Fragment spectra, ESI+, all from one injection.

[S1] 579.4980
[245.226, 1000],[263.237, 994],[147.116, 428] [C11H15+],[97.102, 389],[161.133, 322] [C12H17+],[133.102, 288],[175.149, 286] [C13H19+],[179.143, 273] [C12H19O+],[149.132, 256] [C11H17+],[109.102, 255],[151.112, 251] [C10H15O+],[163.148, 241] [C12H19+],[111.117, 238],[264.241, 229],[83.087, 228],[165.127, 223] [C11H17O+],[193.159, 207] [C13H21O+],[189.164, 202] [C14H21+],[123.117, 192],[246.231, 185],[95.087, 182],[121.101, 173]
ID: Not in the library, but it fragments like *OC(CC=CCCCCCCCC(=O)O)CCCCCC with * = one 16:1 acyl chain offset by +44.0262 = +C2H4O. Likely C36H66O5, observed as [M+H]+. The link is tentative. RT 607 s.

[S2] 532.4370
[515.434, 1000] [C33H57NO3+•],[165.091, 990] [C10H13O2+],[454.381, 894] [C31H50O2+•],[532.435, 355] [C33H58NO4+ precursor],[175.074, 335] [C11H11O2+],[455.385, 334],[516.438, 322],[442.382, 275] [C30H50O2+•],[441.371, 167] [C30H49O2+],[188.082, 156] [C12H12O2+•],[189.089, 153],[166.095, 94],[177.092, 88] [C11H13O2+],[176.077, 86],[517.440, 78],[191.106, 78] [C12H15O2+],[456.386, 75],[443.383, 65],[514.426, 63] [C33H56NO3+],[205.124, 58],[116.072, 54],[429.367, 46]
ID: Tentative composition C33H58NO4+. RT 608 s.

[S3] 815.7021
[184.074, 1000] [C5H15NO4P+],[307.263, 449],[308.266, 105],[133.086, 73],[185.077, 54],[815.703, 41] [C47H96N2O6P+ precursor]
ID: Level 3: SM 42:1;O2 | C47H95N2O6P | [M+H]+. RT 625 s.

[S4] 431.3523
[167.070, 1000] [C9H11O3+],[165.091, 680] [C10H13O2+],[151.075, 440] [C9H11O2+],[165.055, 253] [C9H9O3+],[207.102, 189] [C12H15O3+],[193.086, 177] [C11H13O3+],[431.353, 177] [C28H47O3+ precursor],[137.060, 159] [C8H9O2+],[177.091, 129] [C11H13O2+],[179.071, 111] [C10H11O3+],[168.074, 108],[189.091, 106] [C12H13O2+],[205.123, 103] [C13H17O2+],[203.107, 102] [C13H15O2+],[191.106, 90] [C12H15O2+],[179.106, 82] [C11H15O2+],[166.095, 80],[221.117, 77] [C13H17O3+],[149.096, 70] [C10H13O+],[175.075, 61] [C11H11O2+],[161.060, 59] [C10H9O2+],[217.123, 58] [C14H17O2+]
ID: Tentative composition C28H47O3+. RT 637 s.

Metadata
Acquired on: maXis
This injection: method: C18 RP-UHPLC, positive mode, maXis Impact; run type: blank
Dataset: GFOP - Food - Plate8 normalLQ
